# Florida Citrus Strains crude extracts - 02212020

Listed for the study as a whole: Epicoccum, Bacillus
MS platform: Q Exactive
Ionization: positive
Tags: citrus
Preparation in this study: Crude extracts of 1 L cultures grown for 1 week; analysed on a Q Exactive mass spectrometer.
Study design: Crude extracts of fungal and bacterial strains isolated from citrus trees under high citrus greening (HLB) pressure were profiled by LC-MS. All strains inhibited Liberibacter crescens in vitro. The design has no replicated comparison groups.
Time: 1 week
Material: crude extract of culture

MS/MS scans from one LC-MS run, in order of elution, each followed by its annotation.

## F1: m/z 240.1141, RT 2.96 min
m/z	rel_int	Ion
154.066	2.0
169.077	16.1	C11H9N2+
181.077	100.0	C12H9N2+
198.103	12.1	C12H12N3+
240.114	76.5	C14H14N3O+ precursor
Interpretation: Likely formula C14H13N3O ([M+H]+, ion C14H14N3O+).
Possible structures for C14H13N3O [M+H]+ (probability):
  CC(=O)NCc1nccc2c1[nH]c1ccccc12 (in silico) (10%)
  N-(4-quinoxalin-6-ylbut-3-ynyl)acetamide, CC(=O)NCCC#Cc1ccc2nccnc2c1 (5%)
  N-(4-quinoxalin-2-ylbut-3-ynyl)acetamide, CC(=O)NCCC#Cc1cnc2ccccc2n1 (4%)
  not listed (81%)

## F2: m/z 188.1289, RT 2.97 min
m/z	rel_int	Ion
97.102	29.3	C7H13+
107.086	34.2	C8H11+
124.113	14.6	C8H14N+
125.097	39.6	C8H13O+
135.081	25.9	C9H11O+
142.123	20.4	C8H16NO+
152.108	12.4	C9H14NO+
153.092	19.7	C9H13O2+
170.118	100.0	C9H16NO2+
188.128	14.1	C9H18NO3+ precursor
Interpretation: Composition C9H18NO3+; not identified further. Likely class: Fatty Acyls.

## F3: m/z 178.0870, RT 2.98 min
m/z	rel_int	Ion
91.055	9.7	C7H7+
118.066	51.1	C8H8N+
119.050	14.8	C8H7O+
132.045	2.4
132.081	5.1	C9H10N+
136.076	100.0	C8H10NO+
160.076	24.5	C10H10NO+
178.087	5.1	C10H12NO2+ precursor
Interpretation: Composition C10H12NO2+; not identified further.

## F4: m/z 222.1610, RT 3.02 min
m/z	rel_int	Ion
149.108	19.9	C9H13N2+
163.087	2.1
163.124	100.0	C10H15N2+
166.134	2.3
178.110	3.4
194.166	2.5
208.084	3.3
222.161	81.7	C12H20N3O+ precursor
Interpretation: Likely formula C12H19N3O ([M+H]+, ion C12H20N3O+).

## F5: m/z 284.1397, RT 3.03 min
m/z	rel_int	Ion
99.092	18.9	C5H11N2+
105.071	17.5	C8H9+
149.108	4.3	C9H13N2+
221.108	10.5	C15H13N2+
223.124	10.6	C15H15N2+
237.103	24.9	C15H13N2O+
249.103	100.0	C16H13N2O+
266.127	17.4
267.114	98.1	C16H15N2O2+
284.140	92.6	C16H18N3O2+ precursor
Interpretation: Composition C16H18N3O2+; not identified further.

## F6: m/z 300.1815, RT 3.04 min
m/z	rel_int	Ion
86.061	48.6	C4H8NO+
100.077	31.6	C5H10NO+
112.076	11.8	C6H10NO+
123.118	6.4	C9H15+
130.066	10.4	C9H8N+
144.045	47.5	C9H6NO+
168.139	100.0	C10H18NO+
259.109	5.0
282.125	17.7
300.179	39.8	C15H26NO5+ precursor
Interpretation: Composition C15H26NO5+; not identified further.

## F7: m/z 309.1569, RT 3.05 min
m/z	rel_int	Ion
83.061	2.1
86.097	15.2	C5H12N+
124.088	9.5	C6H10N3+
140.059	1.9
168.077	82.1	C7H10N3O2+
224.067	12.1	C9H10N3O4+
236.140	27.2	C12H18N3O2+
281.162	13.9	C13H21N4O3+
292.130	6.5	C14H18N3O4+
309.157	100.0	C14H21N4O4+ precursor
Interpretation: Formula C14H20N4O4 ([M+H]+), rings plus double bonds: 7. No structure assigned.

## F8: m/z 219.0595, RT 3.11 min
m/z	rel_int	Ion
120.081	35.4	C8H10N+
143.061	16.6	C9H7N2+
146.097	34.1
160.076	23.7	C10H10NO+
171.056	49.7	C10H7N2O+
174.038	45.4	C10H8NS+
176.054	13.5	C10H10NS+
191.064	14.5	C10H11N2S+
191.119	28.3
219.059	100.0	C11H11N2OS+ precursor
Interpretation: Likely formula C11H10N2OS ([M+H]+, ion C11H11N2OS+).

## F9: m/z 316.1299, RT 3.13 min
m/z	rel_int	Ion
125.072	42.1	C6H9N2O+
132.102	33.3
179.118	35.5	C10H15N2O+
195.077	100.0	C9H11N2O3+
207.113	24.3	C11H15N2O2+
238.098	47.7	C14H12N3O+
280.109	17.8	C16H14N3O2+
288.171	26.4
298.119	25.5	C16H16N3O3+
316.130	35.7	C16H18N3O4+ precursor
Interpretation: Likely formula C16H17N3O4 ([M+H]+, ion C16H18N3O4+).
Possible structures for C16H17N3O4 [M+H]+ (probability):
  Asperochramide D, O=C1NC(CC2(O)C(=O)Nc3ccccc32)C(=O)N2CCCC12 (8%)
  Maremycin D2, C=C1NC(=O)C(C(C)C2(O)C(=O)N(C)c3ccccc32)NC1=O (3%)
  not listed (89%)

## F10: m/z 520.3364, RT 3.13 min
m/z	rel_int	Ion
87.045	8.9	C4H7O2+
89.061	100.0	C4H9O2+ from *CCOCCO
131.071	2.6	C6H11O3+
133.087	74.4	C6H13O3+ from *CCOCCOCCO
177.113	21.6	C8H17O4+ from *CCOCCOCCOCCO
221.140	3.4	C10H21O5+ from *CCOCCOCCOCCOCCO
229.135	2.6
251.117	2.8
310.052	2.4
503.309	10.7	C22H47O12+
Interpretation: Level 2: undecaethylene glycol | C22H46O12 | [M+NH4]+ | OCCOCCOCCOCCOCCOCCOCCOCCOCCOCCOCCO. (Organooxygen compounds)

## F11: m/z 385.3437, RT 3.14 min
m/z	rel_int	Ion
84.082	4.0	C5H10N+
102.092	22.1	C5H12NO+
128.108	4.1	C7H14NO+
145.134	2.8	C7H17N2O+
184.170	18.5	C11H22NO+
185.166	1.7	C10H21N2O+
202.181	2.5	C11H24NO2+
245.223	2.9	C13H29N2O2+
285.255	7.3	C16H33N2O2+
385.344	100.0	C22H45N2O3+ precursor
Interpretation: Likely formula C22H44N2O3 ([M+H]+, ion C22H45N2O3+).

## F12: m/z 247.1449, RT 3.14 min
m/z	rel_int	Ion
82.066	4.6	C5H8N+
84.082	2.9
137.071	6.6	C7H9N2O+
168.054	2.9
187.124	52.3	C12H15N2+
199.087	4.0	C12H11N2O+
215.119	100.0	C13H15N2O+
229.098	3.2
230.118	2.3
247.145	37.4	C14H19N2O2+ precursor
Interpretation: Composition C14H19N2O2+; not identified further. Likely class: Benzene and substituted derivatives.

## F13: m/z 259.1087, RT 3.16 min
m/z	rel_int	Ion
107.050	19.3	C7H7O+
125.072	59.2	C6H9N2O+
134.061	16.1	C8H8NO+
137.072	7.1	C7H9N2O+
153.066	8.3	C7H9N2O2+
162.056	25.1	C9H8NO2+
186.092	5.2	C12H12NO+
203.119	12.4	C12H15N2O+
231.114	91.2	C13H15N2O2+
259.109	100.0	C14H15N2O3+ precursor
Interpretation: Composition C14H15N2O3+; not identified further. Likely class: Carboxylic acids and derivatives.

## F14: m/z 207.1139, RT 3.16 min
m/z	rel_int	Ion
106.066	5.1	C7H8N+
114.056	85.7	C5H8NO2+
130.066	39.0	C9H8N+
148.076	100.0	C9H10NO+
165.066	2.6
207.114	5.4	C11H15N2O2+ precursor
Interpretation: Composition C11H15N2O2+; not identified further.

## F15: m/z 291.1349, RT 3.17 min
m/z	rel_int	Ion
100.077	4.4	C5H10NO+
107.050	29.2	C7H7O+
125.072	100.0	C6H9N2O+
153.066	15.7	C7H9N2O2+
176.108	4.5	C11H14NO+
203.119	24.8	C12H15N2O+
213.103	11.9	C13H13N2O+
231.114	52.8	C13H15N2O2+
255.114	4.9	C15H15N2O2+
259.109	53.1	C14H15N2O3+
Interpretation: Likely formula C15H18N2O4 ([M+H]+, ion C15H19N2O4+). Likely class: Carboxylic acids and derivatives.
Possible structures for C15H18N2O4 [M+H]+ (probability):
  COC12CCCN1C(=O)C(Cc1ccc(O)cc1)NC2=O (in silico) (13%)
  not listed (87%)

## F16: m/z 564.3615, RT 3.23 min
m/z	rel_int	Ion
87.045	11.4	C4H7O2+
89.061	100.0	C4H9O2+ from *CCOCCO
131.071	4.8	C6H11O3+
133.087	72.1	C6H13O3+ from *CCOCCOCCO
175.097	2.9	C8H15O4+
177.113	19.6	C8H17O4+ from *CCOCCOCCOCCO
221.139	2.8	C10H21O5+ from *CCOCCOCCOCCOCCO
232.145	3.7
547.335	7.1	C24H51O13+
Interpretation: Putatively dodecaethylene glycol (C24H50O13, [M+NH4]+): OCCOCCOCCOCCOCCOCCOCCOCCOCCOCCOCCOCCO. (Organic oxygen compounds > Organooxygen compounds)

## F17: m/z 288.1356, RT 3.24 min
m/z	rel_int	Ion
125.072	40.6	C6H9N2O+
153.066	14.3	C7H9N2O2+
174.056	6.2	C10H8NO2+
195.077	100.0	C9H11N2O3+
288.136	6.1	C15H18N3O3+ precursor
Interpretation: Composition C15H18N3O3+; not identified further.

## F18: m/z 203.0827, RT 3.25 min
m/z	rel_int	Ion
86.025	10.8	C3H4NO2+
105.071	6.6	C8H9+
110.061	12.5	C6H8NO+
118.066	100.0	C8H8N+
130.066	21.8	C9H8N+
157.077	83.4	C10H9N2+
158.061	45.8	C10H8NO+
159.045	21.8	C10H7O2+
175.087	57.5	C10H11N2O+
203.082	12.3	C11H11N2O2+ precursor
Interpretation: Composition C11H11N2O2+; not identified further.

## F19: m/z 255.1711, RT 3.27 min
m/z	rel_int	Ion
128.046	9.3
130.123	90.5	C7H16NO+
166.123	13.9	C10H16NO+
177.140	13.3	C11H17N2+
196.038	14.9
209.108	12.4
209.166	11.2	C12H21N2O+
219.150	17.2	C13H19N2O+
237.161	47.6	C13H21N2O2+
255.172	100.0	C13H23N2O3+ precursor
Interpretation: Tentative composition C13H23N2O3+.

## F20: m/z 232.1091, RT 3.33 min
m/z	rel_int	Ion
100.040	14.8	C4H6NO2+
112.088	2.7
133.077	100.0	C8H9N2+
145.077	17.4	C9H9N2+
173.072	6.4	C10H9N2O+
186.104	2.1
190.098	25.1	C10H12N3O+
214.100	7.0
214.134	19.7
232.112	9.4	C12H14N3O2+ precursor
Interpretation: Likely formula C12H13N3O2 ([M+H]+, ion C12H14N3O2+). Likely class: Carboxylic acids and derivatives.

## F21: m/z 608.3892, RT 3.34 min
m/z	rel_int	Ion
87.045	11.6	C4H7O2+
89.061	100.0	C4H9O2+
131.071	4.6
133.087	65.1	C6H13O3+
175.098	2.2
177.113	20.8	C8H17O4+
221.139	2.8	C10H21O5+
591.360	7.1
Interpretation: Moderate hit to HO-PEG13-OH, OCCOCCOCCOCCOCCOCCOCCOCCOCCOCCOCCOCCOCCO; C26H54O14 as [M+NH4]+. The formula is firmer than the structure.

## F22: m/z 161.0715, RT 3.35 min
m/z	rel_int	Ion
91.055	1.0
118.066	38.7	C8H8N+
133.077	2.6	C8H9N2+
134.061	3.4	C8H8NO+
144.045	25.2	C9H6NO+
161.072	100.0	C9H9N2O+ precursor
Interpretation: Likely formula C9H8N2O ([M+H]+, ion C9H9N2O+). Likely class: Indoles and derivatives.
Possible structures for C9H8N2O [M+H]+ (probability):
  1H-indole-3-carboxamide, NC(=O)c1c[nH]c2ccccc12 (19%)
  not listed (81%)

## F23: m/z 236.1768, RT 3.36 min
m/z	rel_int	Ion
122.084	1.9
135.092	1.8
177.139	77.4	C11H17N2+
194.166	12.8	C11H20N3+
236.177	100.0	C13H22N3O+ precursor
Interpretation: Composition C13H22N3O+; not identified further.

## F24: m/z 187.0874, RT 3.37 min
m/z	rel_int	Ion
91.055	4.0	C7H7+
109.077	4.6
118.066	12.6	C8H8N+
144.081	33.3	C10H10N+
145.077	4.7	C9H9N2+
151.113	4.8
169.123	2.9
170.061	41.4	C11H8NO+
170.096	3.0
187.087	100.0	C11H11N2O+ precursor
Interpretation: Composition C11H11N2O+; not identified further.

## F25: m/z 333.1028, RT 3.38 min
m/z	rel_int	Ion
114.002	23.2	C4H4NOS+
118.066	10.7	C8H8N+
130.066	20.3	C9H8N+
143.028	21.3	C5H7N2OS+
171.023	100.0
188.050	22.1
199.018	36.7	C7H7N2O3S+
216.045	9.3	C7H10N3O3S+
288.081	11.2	C14H14N3O2S+
305.108	12.8	C14H17N4O2S+
Interpretation: Likely formula C15H16N4O3S ([M+H]+, ion C15H17N4O3S+). Likely class: Carboxylic acids and derivatives.

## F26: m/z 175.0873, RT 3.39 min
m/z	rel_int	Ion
118.066	74.2	C8H8N+
130.066	50.4	C9H8N+
156.069	2.6
157.077	100.0	C10H9N2+
158.061	32.7	C10H8NO+
175.087	8.5	C10H11N2O+ precursor
Interpretation: Composition C10H11N2O+; not identified further. May be an in-source fragment.

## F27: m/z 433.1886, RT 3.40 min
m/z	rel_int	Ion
100.040	100.0	C4H6NO2+
118.066	20.2	C8H8N+
130.066	9.0	C9H8N+
157.077	12.9	C10H9N2+
158.061	12.4	C10H8NO+
171.092	3.9
175.087	45.8	C10H11N2O+
199.087	5.2	C12H11N2O+
217.098	60.6	C12H13N2O2+
Interpretation: Composition C24H25N4O4+; not identified further. Likely class: Indoles and derivatives.

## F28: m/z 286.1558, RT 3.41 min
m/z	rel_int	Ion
98.061	18.4	C5H8NO+
120.081	78.3	C8H10N+
129.091	2.2
154.074	3.5
186.149	3.7
217.134	6.1	C13H17N2O+
227.118	11.6	C14H15N2O+
245.129	100.0	C14H17N2O2+
286.156	5.1	C16H20N3O2+ precursor
Interpretation: Tentative composition C16H20N3O2+.

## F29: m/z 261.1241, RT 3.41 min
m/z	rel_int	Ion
98.061	21.1	C5H8NO+
107.050	23.4	C7H7O+
116.071	9.9	C5H10NO2+
136.076	95.3	C8H10NO+
144.066	9.8	C6H10NO3+
155.082	16.5	C7H11N2O2+
175.087	8.6	C10H11N2O+
213.070	27.7
233.129	10.2	C13H17N2O2+
261.124	100.0	C14H17N2O3+ precursor
Interpretation: Composition C14H17N2O3+; not identified further. Likely class: Carboxylic acids and derivatives.

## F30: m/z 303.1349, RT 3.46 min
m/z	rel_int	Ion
107.050	17.1	C7H7O+
136.076	43.7	C8H10NO+
155.082	9.3	C7H11N2O2+
163.073	12.3
165.089	13.5
178.087	57.6	C10H12NO2+
195.100	9.4
261.125	46.9	C14H17N2O3+
285.142	9.9
303.135	100.0	C16H19N2O4+ precursor
Interpretation: Likely formula C16H18N2O4 ([M+H]+, ion C16H19N2O4+).
Possible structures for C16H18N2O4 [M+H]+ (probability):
  CC(=O)Oc1ccc(CC2NC(=O)C3CCCN3C2=O)cc1 (in silico) (13%)
  not listed (87%)

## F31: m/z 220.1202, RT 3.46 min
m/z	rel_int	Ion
152.057	100.0	C5H6N5O+
164.057	39.9	C6H6N5O+
220.120	30.8	C10H14N5O+ precursor
Interpretation: Likely formula C10H13N5O ([M+H]+, ion C10H14N5O+).
Possible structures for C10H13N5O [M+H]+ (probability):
  8-oxo-isopentenyladenine, CC(C)=CCNc1ncnc2[nH]c(=O)[nH]c12 (42%)
  6-(3-methylbut-2-enylimino)-3,5-dihydropurin-2-one, CC(C)=CCN=C1NC(=O)NC2=NC=NC21 (18%)
  not listed (40%)

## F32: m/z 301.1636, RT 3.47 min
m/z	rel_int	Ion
163.073	100.0	C6H7N6+
177.089	10.2
195.100	20.8	C7H11N6O+
207.100	4.0	C8H11N6O+
209.115	6.6	C8H13N6O+
223.107	2.0
225.110	3.1
239.126	5.9	C9H15N6O2+
265.117	5.2
283.129	2.5
Interpretation: Likely formula C11H20N6O4 ([M+H]+, ion C11H21N6O4+).
Possible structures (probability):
  COCNc1nc(N(CO)COC)nc(N(CO)COC)n1 as [M+H-H2O]+ (18%)
  COCNc1nc(NC(C)=O)nc(N(COC)COC)n1 as [M+H]+ (7%)
  COCN(CO)c1nc(NCO)nc(N(COC)COC)n1 as [M+H-H2O]+ (6%)
  COCNc1nc(N(C)COC)nc(N(C=O)COC)n1 as [M+H]+ (4%)
  not listed (65%)

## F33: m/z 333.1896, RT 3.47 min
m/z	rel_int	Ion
163.073	100.0	C6H7N6+
177.089	10.4	C7H9N6+
195.100	18.9
207.100	8.0	C7H15N2O5+
209.115	8.4	C7H17N2O5+
225.110	6.3
239.126	38.1	C9H15N6O2+
Interpretation: Likely formula C12H24N6O5 ([M+H]+, ion C12H25N6O5+).
Possible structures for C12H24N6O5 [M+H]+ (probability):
  COCN(COC)c1nc(NCO)nc(N(COC)COC)n1 (47%)
  COCNc1nc(N(CO)COC)nc(N(COC)COC)n1 (30%)
  not listed (23%)

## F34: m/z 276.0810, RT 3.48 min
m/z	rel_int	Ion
86.007	9.3	C3H4NS+
114.002	43.1	C4H4NOS+
131.028	100.0	C4H7N2OS+
145.077	11.4	C9H9N2+
146.061	19.0	C9H8NO+
159.023	38.7	C5H7N2O2S+
203.065	9.2	C11H11N2S+
217.098	9.7	C12H13N2O2+
248.086	34.2	C12H14N3OS+
276.081	16.2	C13H14N3O2S+ precursor
Interpretation: Likely formula C13H13N3O2S ([M+H]+, ion C13H14N3O2S+).

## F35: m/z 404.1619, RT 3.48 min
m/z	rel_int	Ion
118.066	3.7	C8H8N+
130.066	1.5
145.077	46.7	C9H9N2+
155.086	7.0	C12H11+
157.077	2.4	C10H9N2+
170.097	6.8	C12H12N+
198.092	13.4	C13H12NO+
342.161	5.4	C22H20N3O+
358.156	23.9	C22H20N3O2+
404.162	100.0	C23H22N3O4+ precursor
Interpretation: Likely formula C23H21N3O4 ([M+H]+, ion C23H22N3O4+).

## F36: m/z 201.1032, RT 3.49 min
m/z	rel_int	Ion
86.097	2.8
91.055	48.4	C7H7+
115.055	7.1	C9H7+
123.081	10.3	C8H11O+
132.081	4.4	C9H10N+
156.081	3.9
159.092	22.6	C10H11N2+
165.128	4.1
183.092	100.0	C12H11N2+
201.103	53.8	C12H13N2O+ precursor
Interpretation: Likely formula C12H12N2O ([M+H]+, ion C12H13N2O+).
Possible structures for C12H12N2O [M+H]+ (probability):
  1-(1H-imidazol-5-yl)-3-phenylpropan-1-one, O=C(CCc1ccccc1)c1cnc[nH]1 (18%)
  not listed (82%)

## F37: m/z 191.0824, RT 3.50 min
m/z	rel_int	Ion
118.066	2.8
132.069	5.0
133.077	23.6	C8H9N2+
145.077	100.0	C9H9N2+
173.072	10.7	C10H9N2O+
191.082	70.3	C10H11N2O2+ precursor
Interpretation: Likely formula C10H10N2O2 ([M+H]+, ion C10H11N2O2+).
Possible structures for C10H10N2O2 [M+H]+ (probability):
  2-hydroxy-N-(1H-indol-3-yl)acetamide, O=C(CO)Nc1c[nH]c2ccccc12 (40%)
  2-hydroxy-N-(1H-indol-2-yl)acetamide, O=C(CO)Nc1cc2ccccc2[nH]1 (9%)
  not listed (51%)

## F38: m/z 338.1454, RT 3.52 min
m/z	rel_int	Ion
84.961	6.5
118.066	2.2
130.066	12.9	C9H8N+
145.077	15.6	C9H9N2+
146.061	5.5	C9H8NO+
173.072	100.0	C10H9N2O+
287.129	4.4
305.139	2.8
315.124	8.7
333.134	4.7
Interpretation: Composition C12H21N5NaO5+; not identified further. Another ion of the same compound would help confirm this.
